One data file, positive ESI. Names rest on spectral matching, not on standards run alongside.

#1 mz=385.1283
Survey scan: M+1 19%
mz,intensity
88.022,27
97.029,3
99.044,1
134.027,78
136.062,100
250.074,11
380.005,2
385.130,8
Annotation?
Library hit: S-adenosylhomocysteine; C14H20N6O5S; [M+H]+; Nc1ncnc2c1ncn2C1OC(CSCCC(N)C(=O)O)C(O)C1O. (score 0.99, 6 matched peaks). Retention time: 9.6 min. CE 35.
Fragment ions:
  88.022 C3H6NS+
  97.029 C5H5O2+
  99.044 C5H7O2+
  134.027 C4H8NO2S+ from *SCCC(N)C(=O)O
  250.074 C9H16NO5S+ from *C1OC(CSCCC(N)C(=O)O)C(O)C1O
  385.130 C14H21N6O5S+ precursor

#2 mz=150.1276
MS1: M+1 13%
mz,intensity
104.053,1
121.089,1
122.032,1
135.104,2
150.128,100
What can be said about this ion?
The ion is C10H16N+. Confidence 0.99. Retention time: 9.6 min. CE 35.
Fragment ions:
  121.089 C8H11N+•
  135.104 C9H13N+•
  150.128 C10H16N+ precursor

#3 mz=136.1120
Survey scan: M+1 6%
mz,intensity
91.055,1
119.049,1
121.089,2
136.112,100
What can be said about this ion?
The ion is C9H14N+. Confidence 1.00. Retention time: 9.6 min. CE 35.
Fragment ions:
  91.055 C7H7+ (C2H7N lost)
  121.089 C8H11N+•
  136.112 C9H14N+ precursor

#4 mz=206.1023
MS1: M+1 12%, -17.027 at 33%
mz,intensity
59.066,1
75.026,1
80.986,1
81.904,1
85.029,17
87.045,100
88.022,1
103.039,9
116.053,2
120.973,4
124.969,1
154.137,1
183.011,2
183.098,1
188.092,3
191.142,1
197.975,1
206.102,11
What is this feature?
The ion is C8H16NO5+. Confidence 0.99. Retention time: 9.6 min. CE 35.
Ranked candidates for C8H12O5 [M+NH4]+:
  4-(3-oxobutanoyloxy)butanoic acid, CC(=O)CC(=O)OCCCC(=O)O (in silico) (7%)
  1,4-dioxan-2-yl 3-oxobutanoate, CC(=O)CC(=O)OC1COCCO1 (3%)
  none of these (90%)
Fragment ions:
  85.029 C4H5O2+
  87.045 C4H7O2+
  103.039 C4H7O3+
  206.102 C8H16NO5+ precursor

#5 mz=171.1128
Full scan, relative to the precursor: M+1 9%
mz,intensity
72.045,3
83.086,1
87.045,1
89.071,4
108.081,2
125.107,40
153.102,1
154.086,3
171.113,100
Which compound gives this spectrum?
C8H15N2O2+; most likely C8H14N2O2 as [M+H]+. No structure assigned. Confidence 0.85. Retention time: 9.7 min. CE 35.
Fragment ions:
  72.045 C3H6NO+ (C5H9NO lost)
  89.071 C3H9N2O+ (C5H6O lost)
  108.081 C7H10N+ (CH5NO2 lost)
  125.107 C7H13N2+ (CH2O2 lost)
  154.086 C8H12NO2+ (NH3 lost)
  171.113 C8H15N2O2+ precursor

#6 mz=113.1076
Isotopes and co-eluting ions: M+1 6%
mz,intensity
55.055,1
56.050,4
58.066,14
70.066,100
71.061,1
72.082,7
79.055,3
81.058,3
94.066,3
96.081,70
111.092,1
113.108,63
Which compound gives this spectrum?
C6H13N2+; most likely C6H12N2 as [M+H]+. No structure assigned. Confidence 0.96. Retention time: 9.7 min. CE 35.
Fragment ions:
  56.050 C3H6N+ (C3H7N lost)
  58.066 C3H8N+ (C3H5N lost)
  70.066 C4H8N+ (C2H5N lost)
  72.082 C4H10N+ (C2H3N lost)
  96.081 C6H10N+ (NH3 lost)
  113.108 C6H13N2+ precursor

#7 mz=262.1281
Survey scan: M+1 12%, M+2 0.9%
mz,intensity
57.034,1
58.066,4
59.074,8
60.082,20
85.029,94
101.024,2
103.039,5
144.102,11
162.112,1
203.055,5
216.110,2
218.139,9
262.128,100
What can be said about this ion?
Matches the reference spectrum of CAR 4:1;O2: C11H19NO6, ion [M+H]+. Only the carbons, unsaturation and extra oxygens of the chain are known. (acylcarnitine). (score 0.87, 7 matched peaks). Retention time: 9.7 min. CE 35.
Fragment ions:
  57.034 C3H5O+
  60.082 C3H10N+
  85.029 C4H5O2+
  101.024 C4H5O3+
  103.039 C4H7O3+
  144.102 C7H14NO2+
  203.055 C8H11O6+ (C3H9N lost)
  262.128 C11H20NO6+ precursor

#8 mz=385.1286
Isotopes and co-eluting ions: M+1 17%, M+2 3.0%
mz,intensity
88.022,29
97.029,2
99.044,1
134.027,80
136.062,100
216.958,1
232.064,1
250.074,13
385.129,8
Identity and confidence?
Neutral formula C14H20N6O5S ([M+H]+); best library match S-adenosylhomocysteine, SMILES OC1C(O)C(CSCCC(N)C(=O)O)OC1n1cnc2c(N)ncnc21. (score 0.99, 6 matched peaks). Retention time: 9.8 min. CE 35.
Fragment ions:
  88.022 C3H6NS+
  97.029 C5H5O2+
  99.044 C5H7O2+
  134.027 C4H8NO2S+ from *SCCC(N)C(=O)O
  136.062 C5H6N5+ protonated adenine
  232.064 C9H14NO4S+
  250.074 C9H16NO5S+ from *C1OC(CSCCC(N)C(=O)O)C(O)C1O
  385.129 C14H21N6O5S+ precursor

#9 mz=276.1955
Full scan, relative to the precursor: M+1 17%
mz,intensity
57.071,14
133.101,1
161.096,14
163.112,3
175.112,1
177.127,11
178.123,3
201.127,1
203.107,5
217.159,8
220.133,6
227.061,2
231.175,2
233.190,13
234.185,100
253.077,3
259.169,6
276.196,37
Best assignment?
The ion is C17H26NO2+. Confidence 0.93. Retention time: 9.8 min. CE 35.
Ranked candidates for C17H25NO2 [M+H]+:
  CC(C)(C)c1cc(C2CC(=O)N2)cc(C(C)(C)C)c1O (in silico) (10%)
  3-(3,5-ditert-butyl-2-hydroxyphenyl)prop-2-enamide, CC(C)(C)c1cc(C=CC(N)=O)c(O)c(C(C)(C)C)c1 (3%)
  none of these (87%)
Fragment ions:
  57.071 C4H9+
  161.096 C11H13O+
  177.127 C12H17O+ (C5H9NO lost)
  203.107 C13H15O2+ (C4H11N lost)
  217.159 C15H21O+ (C2H5NO lost)
  220.133 C13H18NO2+ (C4H8 lost)
  233.190 C16H25O+ (HNCO lost)
  234.185 C15H24NO+ (C2H2O lost)
  259.169 C17H23O2+ (NH3 lost)
  276.196 C17H26NO2+ precursor

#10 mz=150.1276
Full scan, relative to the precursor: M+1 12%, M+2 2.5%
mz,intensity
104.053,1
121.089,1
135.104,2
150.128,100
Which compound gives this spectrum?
The ion is C10H16N+. Confidence 0.98. Retention time: 9.8 min. CE 35.
Fragment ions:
  121.089 C8H11N+•
  135.104 C9H13N+•
  150.128 C10H16N+ precursor

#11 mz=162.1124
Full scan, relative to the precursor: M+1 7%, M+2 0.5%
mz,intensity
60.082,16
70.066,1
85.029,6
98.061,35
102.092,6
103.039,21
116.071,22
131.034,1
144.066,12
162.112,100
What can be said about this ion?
The ion is C7H16NO3+. Confidence 1.00. Retention time: 9.9 min. CE 35.
Fragment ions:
  60.082 C3H10N+
  85.029 C4H5O2+ (C3H11NO lost)
  98.061 C5H8NO+ (C2H8O2 lost)
  102.092 C5H12NO+ (C2H4O2 lost)
  103.039 C4H7O3+ (C3H9N lost)
  116.071 C5H10NO2+ (C2H6O lost)
  162.112 C7H16NO3+ precursor

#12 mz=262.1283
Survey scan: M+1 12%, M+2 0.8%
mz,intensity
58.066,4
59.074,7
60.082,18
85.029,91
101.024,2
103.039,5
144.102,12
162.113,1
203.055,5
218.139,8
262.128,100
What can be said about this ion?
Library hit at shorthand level: CAR 4:1;O2 | C11H19NO6 | [M+H]+. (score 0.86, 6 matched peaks). Retention time: 9.9 min. CE 35.
Fragment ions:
  60.082 C3H10N+
  85.029 C4H5O2+
  101.024 C4H5O3+
  103.039 C4H7O3+
  144.102 C7H14NO2+
  203.055 C8H11O6+ (C3H9N lost)
  262.128 C11H20NO6+ precursor

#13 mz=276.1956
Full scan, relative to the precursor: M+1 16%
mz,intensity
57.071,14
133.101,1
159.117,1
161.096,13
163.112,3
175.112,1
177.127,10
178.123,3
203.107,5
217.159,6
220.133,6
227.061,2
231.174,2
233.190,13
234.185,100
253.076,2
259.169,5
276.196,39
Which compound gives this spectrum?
The ion is C17H26NO2+. Confidence 0.93. Retention time: 10.0 min. CE 35.
Ranked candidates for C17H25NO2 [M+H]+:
  CC(C)(C)c1cc(C2CC(=O)N2)cc(C(C)(C)C)c1O (in silico) (10%)
  3-(3,5-ditert-butyl-2-hydroxyphenyl)prop-2-enamide, CC(C)(C)c1cc(C=CC(N)=O)c(O)c(C(C)(C)C)c1 (3%)
  none of these (87%)
Fragment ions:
  57.071 C4H9+
  161.096 C11H13O+
  177.127 C12H17O+ (C5H9NO lost)
  203.107 C13H15O2+ (C4H11N lost)
  217.159 C15H21O+ (C2H5NO lost)
  220.133 C13H18NO2+ (C4H8 lost)
  233.190 C16H25O+ (HNCO lost)
  234.185 C15H24NO+ (C2H2O lost)
  276.196 C17H26NO2+ precursor

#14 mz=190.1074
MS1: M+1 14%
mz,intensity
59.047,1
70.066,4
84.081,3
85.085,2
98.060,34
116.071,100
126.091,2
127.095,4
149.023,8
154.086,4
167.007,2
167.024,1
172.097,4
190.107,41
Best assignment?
The ion is C8H16NO4+. Likely class: Carboxylic acids and derivatives. Confidence 1.00. Retention time: 10.0 min. CE 35.
Fragment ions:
  70.066 C4H8N+
  98.060 C5H8NO+ (C3H8O3 lost)
  116.071 C5H10NO2+ (C3H6O2 lost)
  190.107 C8H16NO4+ precursor

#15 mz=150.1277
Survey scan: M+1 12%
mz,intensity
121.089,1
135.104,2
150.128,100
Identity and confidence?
The ion is C10H16N+. Confidence 1.00. Retention time: 10.0 min. CE 35.
Fragment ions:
  121.089 C8H11N+•
  135.104 C9H13N+•
  150.128 C10H16N+ precursor

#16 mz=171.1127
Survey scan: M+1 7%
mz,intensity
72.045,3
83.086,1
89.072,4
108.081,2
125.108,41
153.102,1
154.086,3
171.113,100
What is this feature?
C8H15N2O2+; most likely C8H14N2O2 as [M+H]+. No structure assigned. Likely class: Carboxylic acids and derivatives. Confidence 0.85. Retention time: 10.0 min. CE 35.
Fragment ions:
  72.045 C3H6NO+ (C5H9NO lost)
  89.072 C3H9N2O+ (C5H6O lost)
  108.081 C7H10N+ (CH5NO2 lost)
  125.108 C7H13N2+ (CH2O2 lost)
  154.086 C8H12NO2+ (NH3 lost)
  171.113 C8H15N2O2+ precursor

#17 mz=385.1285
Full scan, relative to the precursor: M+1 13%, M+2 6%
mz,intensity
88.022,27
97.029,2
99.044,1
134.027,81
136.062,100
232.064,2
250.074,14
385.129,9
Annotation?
Level 2: S-adenosylhomocysteine | C14H20N6O5S | [M+H]+ | Nc1ncnc2c1ncn2C1OC(CSCCC(N)C(=O)O)C(O)C1O. (Nucleosides, nucleotides, and analogues > 5-deoxyribonucleosides). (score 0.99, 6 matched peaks). Retention time: 10.1 min. CE 35.
Fragment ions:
  88.022 C3H6NS+
  97.029 C5H5O2+
  99.044 C5H7O2+
  134.027 C4H8NO2S+ from *SCCC(N)C(=O)O
  232.064 C9H14NO4S+
  250.074 C9H16NO5S+ from *C1OC(CSCCC(N)C(=O)O)C(O)C1O
  385.129 C14H21N6O5S+ precursor

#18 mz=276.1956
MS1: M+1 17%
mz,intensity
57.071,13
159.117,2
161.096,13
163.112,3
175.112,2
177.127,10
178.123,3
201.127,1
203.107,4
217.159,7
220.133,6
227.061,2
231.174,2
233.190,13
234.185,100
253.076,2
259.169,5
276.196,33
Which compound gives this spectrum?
The ion is C17H26NO2+. Confidence 0.93. Retention time: 10.1 min. CE 35.
Ranked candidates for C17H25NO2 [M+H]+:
  CC(C)(C)c1cc(C2CC(=O)N2)cc(C(C)(C)C)c1O (in silico) (10%)
  3-(3,5-ditert-butyl-2-hydroxyphenyl)prop-2-enamide, CC(C)(C)c1cc(C=CC(N)=O)c(O)c(C(C)(C)C)c1 (3%)
  none of these (87%)
Fragment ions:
  57.071 C4H9+
  161.096 C11H13O+
  177.127 C12H17O+ (C5H9NO lost)
  203.107 C13H15O2+ (C4H11N lost)
  217.159 C15H21O+ (C2H5NO lost)
  220.133 C13H18NO2+ (C4H8 lost)
  233.190 C16H25O+ (HNCO lost)
  234.185 C15H24NO+ (C2H2O lost)
  276.196 C17H26NO2+ precursor

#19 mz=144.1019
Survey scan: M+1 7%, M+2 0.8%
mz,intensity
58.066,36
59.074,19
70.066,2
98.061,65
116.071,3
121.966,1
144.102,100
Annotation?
The ion is C7H14NO2+. Confidence 0.99. Retention time: 10.1 min. CE 35.
Fragment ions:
  58.066 C3H8N+ (C4H6O2 lost)
  98.061 C5H8NO+ (C2H6O lost)
  116.071 C5H10NO2+ (C2H4 lost)
  144.102 C7H14NO2+ precursor

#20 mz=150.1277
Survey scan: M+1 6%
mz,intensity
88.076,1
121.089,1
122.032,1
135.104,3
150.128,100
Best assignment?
The ion is C10H16N+. Confidence 0.99. Retention time: 10.2 min. CE 35.
Fragment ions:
  121.089 C8H11N+•
  135.104 C9H13N+•
  150.128 C10H16N+ precursor

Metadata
MS platform: Q Exactive
Preparation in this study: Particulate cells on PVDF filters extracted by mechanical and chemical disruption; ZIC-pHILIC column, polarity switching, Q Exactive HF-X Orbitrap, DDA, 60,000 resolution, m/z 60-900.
Sample: method: HILIC positive mode DDA; material: standard mix of compounds in water; run type: standard; chromatography: HILIC; SeQuant ZIC- pHILIC (150 x 2.1mm,5um); sample source: Standards
Data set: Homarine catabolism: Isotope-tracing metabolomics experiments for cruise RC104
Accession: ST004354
